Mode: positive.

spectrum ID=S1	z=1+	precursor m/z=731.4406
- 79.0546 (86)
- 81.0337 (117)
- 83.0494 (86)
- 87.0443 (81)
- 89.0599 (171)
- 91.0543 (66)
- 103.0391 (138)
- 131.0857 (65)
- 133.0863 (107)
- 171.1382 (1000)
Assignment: The ion is C34H67O16+. Likely class: Carboxylic acids and derivatives. Confidence 0.94. Retention time: 5.4 min.
Fragment ions: 171.1382: C10H19O2+; 131.0857: C10H11+; 103.0391: C4H7O3+; 91.0543: C7H7+; 89.0599: C4H9O2+; 87.0443: C4H7O2+; 83.0494: C5H7O+; 81.0337: C5H5O+; 79.0546: C6H7+

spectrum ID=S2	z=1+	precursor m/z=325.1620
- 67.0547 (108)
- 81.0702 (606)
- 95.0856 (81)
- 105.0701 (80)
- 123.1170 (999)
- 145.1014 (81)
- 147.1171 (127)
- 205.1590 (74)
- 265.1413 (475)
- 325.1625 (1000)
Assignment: Likely formula C15H26O6 ([M+Na]+, ion C15H26NaO6+). Confidence 0.96. Retention time: 5.4 min.
Candidates for C15H26O6 [M+Na]+, with the chance of each: (3,6-diacetyloxy-2,4-dimethylheptyl) acetate, CC(=O)OCC(C)C(OC(C)=O)C(C)CC(C)OC(C)=O (5%); [(3R,4S,6R)-4,6-diacetyloxy-7-methyloctan-3-yl] acetate, CCC(OC(C)=O)C(CC(OC(C)=O)C(C)C)OC(C)=O (4%); CCCCCC(OC(C)=O)C(CCOC(C)=O)OC(C)=O (in silico) (3%); other (88%)
Fragment ions: 325.1625: C15H26NaO6+ (precursor); 265.1413: C13H22NaO4+ loss of C2H4O2; 205.1590: C14H21O+ loss of CH5NaO5; 147.1171: C11H15+ loss of C4H11NaO6; 145.1014: C11H13+ loss of C4H13NaO6; 123.1170: C9H15+; 105.0701: C8H9+; 95.0856: C7H11+; 81.0702: C6H9+; 67.0547: C5H7+

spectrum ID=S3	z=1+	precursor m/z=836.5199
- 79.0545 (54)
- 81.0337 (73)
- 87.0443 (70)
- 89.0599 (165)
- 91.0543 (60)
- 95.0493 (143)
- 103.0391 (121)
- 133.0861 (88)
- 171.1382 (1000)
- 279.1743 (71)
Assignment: Likely formula C38H74O18 ([M+NH4]+, ion C38H78NO18+). Likely class: Carboxylic acids and derivatives. Confidence 0.91. Retention time: 5.4 min.
Candidates for C38H74O18 [M+NH4]+, with the chance of each: CCCCCCCC(=O)OCCOCCOCCOCCOCCOCCOCCOCCOCCOCCOCCOCCOCCOCCOCC(=O)O (in silico) (9%); CC(C)(C)OC(=O)COCCOCCOCCOCCOCCOCCOCCOCCOCCOCCOCCOCCOCCOCC(=O)OC(C)(C)C (4%); CCCCC(CC)C(=O)OCCOCCOCCOCCOCCOCCOCCOCCOCCOCCOCCOCCOCCOCCOCC(=O)O (in silico) (3%); other (84%)
Fragment ions: 279.1743: C20H23O+; 171.1382: C10H19O2+; 103.0391: C4H7O3+; 95.0493: C6H7O+; 91.0543: C7H7+; 89.0599: C4H9O2+; 87.0443: C4H7O2+; 81.0337: C5H5O+; 79.0545: C6H7+

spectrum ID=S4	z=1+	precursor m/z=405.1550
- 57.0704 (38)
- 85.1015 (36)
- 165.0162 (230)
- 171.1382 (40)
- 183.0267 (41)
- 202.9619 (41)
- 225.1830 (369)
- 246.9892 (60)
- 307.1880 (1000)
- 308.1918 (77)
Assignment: Likely formula C16H30O8S ([M+Na]+, ion C16H30NaO8S+). Likely class: Fatty Acyls. Confidence 0.97. Retention time: 5.4 min.
Candidates for C16H30O8S [M+Na]+, with the chance of each: 4-(2-decoxyethoxy)-4-oxo-3-sulfobutanoic acid, CCCCCCCCCCOCCOC(=O)C(CC(=O)O)S(=O)(=O)O (24%); CCCCCCCCCCOCCOC(=O)CC(C(=O)O)S(=O)(=O)O (in silico) (13%); other (63%)
Fragment ions: 307.1880: C16H28NaO4+ loss of H2O4S; 246.9892: C6H8NaO7S+ loss of C10H22O; 225.1830: C12H26NaO2+ loss of C4H4O6S; 202.9619: C4H4NaO6S+

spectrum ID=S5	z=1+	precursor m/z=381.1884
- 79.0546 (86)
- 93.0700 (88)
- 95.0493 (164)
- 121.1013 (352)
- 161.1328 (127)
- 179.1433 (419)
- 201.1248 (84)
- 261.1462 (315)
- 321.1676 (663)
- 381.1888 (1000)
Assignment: Likely formula C18H30O7 ([M+Na]+, ion C18H30NaO7+). Confidence 0.97. Retention time: 5.4 min.
Fragment ions: 381.1888: C18H30NaO7+ (precursor); 321.1676: C16H26NaO5+ loss of C2H4O2; 261.1462: C14H22NaO3+ loss of C4H8O4; 201.1248: C12H18NaO+ loss of C6H12O6; 179.1433: C12H19O+; 161.1328: C12H17+; 121.1013: C9H13+; 95.0493: C6H7O+; 93.0700: C7H9+; 79.0546: C6H7+

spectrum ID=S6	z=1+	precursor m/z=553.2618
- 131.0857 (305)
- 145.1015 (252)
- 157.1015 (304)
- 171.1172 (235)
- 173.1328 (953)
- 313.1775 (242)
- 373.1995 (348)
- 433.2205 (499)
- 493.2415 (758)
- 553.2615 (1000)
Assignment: Likely formula C26H42O11 ([M+Na]+, ion C26H42NaO11+). Confidence 0.93. Retention time: 5.5 min.
Fragment ions: 553.2615: C26H42NaO11+ (precursor); 493.2415: C24H38NaO9+ loss of C2H4O2; 373.1995: C20H30NaO5+ loss of C6H12O6; 313.1775: C18H26NaO3+; 173.1328: C13H17+; 171.1172: C13H15+; 157.1015: C12H13+; 145.1015: C11H13+; 131.0857: C10H11+

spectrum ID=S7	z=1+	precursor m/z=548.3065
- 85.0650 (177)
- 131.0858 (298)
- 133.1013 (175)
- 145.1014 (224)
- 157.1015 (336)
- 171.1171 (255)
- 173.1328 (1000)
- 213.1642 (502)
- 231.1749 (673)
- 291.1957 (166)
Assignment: Likely formula C26H42O11 ([M+NH4]+, ion C26H46NO11+). Confidence 0.95. Retention time: 5.5 min.
Fragment ions: 291.1957: C18H27O3+; 231.1749: C16H23O+; 213.1642: C16H21+; 173.1328: C13H17+; 171.1171: C13H15+; 157.1015: C12H13+; 145.1014: C11H13+; 131.0858: C10H11+; 85.0650: C5H9O+

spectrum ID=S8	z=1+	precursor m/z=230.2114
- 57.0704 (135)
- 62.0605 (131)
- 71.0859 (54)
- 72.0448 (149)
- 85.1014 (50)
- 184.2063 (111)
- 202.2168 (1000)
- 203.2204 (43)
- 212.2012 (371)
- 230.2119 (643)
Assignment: Likely formula C13H27NO2 ([M+H]+, ion C13H28NO2+). Confidence 0.95. Retention time: 5.5 min.
Fragment ions: 230.2119: C13H28NO2+ (precursor); 212.2012: C13H26NO+ loss of H2O; 202.2168: C12H28NO+ loss of CO; 184.2063: C12H26N+ loss of CH2O2; 85.1014: C6H13+ loss of C7H15NO2; 72.0448: C3H6NO+ loss of C10H22O; 71.0859: C5H11+ loss of C8H17NO2; 62.0605: C2H8NO+ loss of C11H20O; 57.0704: C4H9+ loss of C9H19NO2

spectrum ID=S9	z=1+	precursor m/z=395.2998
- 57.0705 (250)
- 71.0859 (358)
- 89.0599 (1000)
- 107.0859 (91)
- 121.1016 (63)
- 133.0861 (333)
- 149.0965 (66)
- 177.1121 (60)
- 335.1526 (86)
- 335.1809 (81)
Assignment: Likely formula C20H42O7 ([M+H]+, ion C20H43O7+). Likely class: Organooxygen compounds. Confidence 0.95. Retention time: 5.5 min.
Candidates for C20H42O7 [M+H]+, with the chance of each: CCCCCCCCOCCOCCOCCOCCOCCOCCO (46%); other (54%)
Fragment ions: 149.0965: C10H13O+; 121.1016: C9H13+; 107.0859: C8H11+; 89.0599: C4H9O2+; 71.0859: C5H11+; 57.0705: C4H9+

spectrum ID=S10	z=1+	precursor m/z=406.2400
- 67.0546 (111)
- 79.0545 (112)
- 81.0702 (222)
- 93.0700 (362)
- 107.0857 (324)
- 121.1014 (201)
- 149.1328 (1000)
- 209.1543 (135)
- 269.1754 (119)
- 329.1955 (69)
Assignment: Likely formula C19H32O8 ([M+NH4]+, ion C19H36NO8+). Likely class: Carboxylic acids and derivatives. Confidence 0.99. Retention time: 5.5 min.
Fragment ions: 329.1955: C17H29O6+ loss of C2H7NO2; 269.1754: C15H25O4+ loss of C4H11NO4; 209.1543: C13H21O2+ loss of C6H15NO6; 149.1328: C11H17+; 121.1014: C9H13+; 107.0857: C8H11+; 93.0700: C7H9+; 81.0702: C6H9+; 79.0545: C6H7+; 67.0546: C5H7+

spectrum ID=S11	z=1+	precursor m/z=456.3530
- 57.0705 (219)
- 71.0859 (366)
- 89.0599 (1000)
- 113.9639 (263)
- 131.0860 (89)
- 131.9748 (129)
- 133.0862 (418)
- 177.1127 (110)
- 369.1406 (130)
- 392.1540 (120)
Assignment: Likely formula C22H46O8 ([M+NH4]+, ion C22H50NO8+). Likely class: Organooxygen compounds. Confidence 1.00. Retention time: 5.5 min.
Candidates for C22H46O8 [M+NH4]+, with the chance of each: CCCCCCCCOCCOCCOCCOCCOCCOCCOCCO (37%); CCCCC(CC)COCCOCCOCCOCCOCCOCCOCCO (4%); other (59%)
Fragment ions: 131.0860: C10H11+; 89.0599: C4H9O2+; 71.0859: C5H11+; 57.0705: C4H9+

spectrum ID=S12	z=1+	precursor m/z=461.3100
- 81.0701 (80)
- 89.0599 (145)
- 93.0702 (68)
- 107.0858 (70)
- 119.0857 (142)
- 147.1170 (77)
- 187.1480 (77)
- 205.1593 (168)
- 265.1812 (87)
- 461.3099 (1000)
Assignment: Likely formula C22H46O8 ([M+Na]+, ion C22H46NaO8+). Likely class: Organooxygen compounds. This ion alone may not settle the call. Confidence 0.92. Retention time: 5.5 min.
Fragment ions: 461.3099: C22H46NaO8+ (precursor); 205.1593: C14H21O+; 187.1480: C14H19+; 147.1170: C11H15+; 119.0857: C9H11+; 107.0858: C8H11+; 93.0702: C7H9+; 89.0599: C4H9O2+; 81.0701: C6H9+

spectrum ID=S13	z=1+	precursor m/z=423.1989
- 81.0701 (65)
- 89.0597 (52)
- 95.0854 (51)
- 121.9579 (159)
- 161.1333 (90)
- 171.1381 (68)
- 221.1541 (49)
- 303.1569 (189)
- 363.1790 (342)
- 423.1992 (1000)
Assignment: Likely formula C20H32O8 ([M+Na]+, ion C20H32NaO8+). Confidence 0.94. Retention time: 5.5 min.
Fragment ions: 423.1992: C20H32NaO8+ (precursor); 363.1790: C18H28NaO6+ loss of C2H4O2; 303.1569: C16H24NaO4+ loss of C4H8O4; 221.1541: C14H21O2+; 171.1381: C10H19O2+; 161.1333: C12H17+; 95.0854: C7H11+; 89.0597: C4H9O2+; 81.0701: C6H9+

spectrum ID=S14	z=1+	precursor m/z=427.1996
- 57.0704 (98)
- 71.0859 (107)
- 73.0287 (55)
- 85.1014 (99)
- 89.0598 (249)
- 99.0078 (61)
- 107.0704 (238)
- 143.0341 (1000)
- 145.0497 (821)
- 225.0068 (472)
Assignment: Likely formula C18H34O9S ([M+H]+, ion C18H35O9S+). Likely class: Fatty Acyls. Confidence 0.97. Retention time: 5.5 min.
Candidates for C18H34O9S [M+H]+, with the chance of each: CCCCCCCCCCOCCOCCOC(=O)CC(C(=O)O)S(=O)(=O)O (in silico) (9%); CCCCCCCCCCOCCOCCOC(=O)C(CC(=O)O)S(=O)(=O)O (in silico) (7%); other (84%)
Fragment ions: 225.0068: C6H9O7S+; 145.0497: C6H9O4+; 143.0341: C6H7O4+; 107.0704: C4H11O3+; 99.0078: C4H3O3+; 89.0598: C4H9O2+; 85.1014: C6H13+; 73.0287: C3H5O2+; 71.0859: C5H11+; 57.0704: C4H9+

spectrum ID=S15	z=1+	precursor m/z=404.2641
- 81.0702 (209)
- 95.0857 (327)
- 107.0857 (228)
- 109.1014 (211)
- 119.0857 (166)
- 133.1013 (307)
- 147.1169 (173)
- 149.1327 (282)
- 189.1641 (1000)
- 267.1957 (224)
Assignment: Likely formula C20H34O7 ([M+NH4]+, ion C20H38NO7+). Confidence 0.99. Retention time: 5.6 min.
Fragment ions: 267.1957: C16H27O3+ loss of C4H11NO4; 189.1641: C14H21+; 149.1327: C11H17+; 147.1169: C11H15+; 119.0857: C9H11+; 109.1014: C8H13+; 107.0857: C8H11+; 95.0857: C7H11+; 81.0702: C6H9+

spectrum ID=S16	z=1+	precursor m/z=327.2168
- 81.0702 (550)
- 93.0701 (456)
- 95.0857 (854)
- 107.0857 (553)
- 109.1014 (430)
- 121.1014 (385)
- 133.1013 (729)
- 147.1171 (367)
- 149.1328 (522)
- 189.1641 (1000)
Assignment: Likely formula C18H30O5 ([M+H]+, ion C18H31O5+). Confidence 0.95. Retention time: 5.6 min.
Fragment ions: 189.1641: C14H21+ loss of C4H10O5; 149.1328: C11H17+ loss of C7H14O5; 147.1171: C11H15+ loss of C7H16O5; 121.1014: C9H13+; 109.1014: C8H13+; 107.0857: C8H11+; 95.0857: C7H11+; 93.0701: C7H9+; 81.0702: C6H9+

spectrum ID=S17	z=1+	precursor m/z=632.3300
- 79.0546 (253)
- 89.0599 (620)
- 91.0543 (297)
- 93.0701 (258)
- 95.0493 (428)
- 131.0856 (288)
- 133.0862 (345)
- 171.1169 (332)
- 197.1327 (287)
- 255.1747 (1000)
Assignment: Likely formula C30H46O13 ([M+NH4]+, ion C30H50NO13+). Confidence 0.94. Retention time: 5.6 min.
Fragment ions: 255.1747: C18H23O+; 197.1327: C15H17+; 171.1169: C13H15+; 131.0856: C10H11+; 95.0493: C6H7O+; 93.0701: C7H9+; 91.0543: C7H7+; 89.0599: C4H9O2+; 79.0546: C6H7+

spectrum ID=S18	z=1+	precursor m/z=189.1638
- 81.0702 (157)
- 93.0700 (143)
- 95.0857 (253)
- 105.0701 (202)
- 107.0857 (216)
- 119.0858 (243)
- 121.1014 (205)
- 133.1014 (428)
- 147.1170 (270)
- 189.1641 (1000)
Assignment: The ion is C14H21+. May be an in-source fragment. Confidence 1.00. Retention time: 5.6 min.
Fragment ions: 189.1641: C14H21+ (precursor); 147.1170: C11H15+ loss of C3H6; 121.1014: C9H13+ loss of C5H8; 119.0858: C9H11+ loss of C5H10; 107.0857: C8H11+ loss of C6H10; 105.0701: C8H9+ loss of C6H12; 95.0857: C7H11+ loss of C7H10; 93.0700: C7H9+ loss of C7H12; 81.0702: C6H9+ loss of C8H12

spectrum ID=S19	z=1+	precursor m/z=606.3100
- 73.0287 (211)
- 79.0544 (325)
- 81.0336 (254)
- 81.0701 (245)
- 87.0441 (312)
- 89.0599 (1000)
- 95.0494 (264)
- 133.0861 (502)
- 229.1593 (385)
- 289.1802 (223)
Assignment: Likely formula C28H44O13 ([M+NH4]+, ion C28H48NO13+). Confidence 0.94. Retention time: 5.6 min.
Fragment ions: 289.1802: C18H25O3+; 229.1593: C16H21O+; 95.0494: C6H7O+; 89.0599: C4H9O2+; 87.0441: C4H7O2+; 81.0701: C6H9+; 81.0336: C5H5O+; 79.0544: C6H7+; 73.0287: C3H5O2+

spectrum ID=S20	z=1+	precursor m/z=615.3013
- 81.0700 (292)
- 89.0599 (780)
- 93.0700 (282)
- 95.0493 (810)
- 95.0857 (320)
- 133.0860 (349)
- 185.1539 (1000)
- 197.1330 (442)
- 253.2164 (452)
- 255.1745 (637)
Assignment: The ion is C30H47O13+. This ion alone may not settle the call. Confidence 0.90. Retention time: 5.6 min.
Fragment ions: 255.1745: C18H23O+; 253.2164: C16H29O2+; 197.1330: C15H17+; 185.1539: C11H21O2+; 95.0857: C7H11+; 95.0493: C6H7O+; 93.0700: C7H9+; 89.0599: C4H9O2+; 81.0700: C6H9+

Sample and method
Instrument: Q Exactive
Sample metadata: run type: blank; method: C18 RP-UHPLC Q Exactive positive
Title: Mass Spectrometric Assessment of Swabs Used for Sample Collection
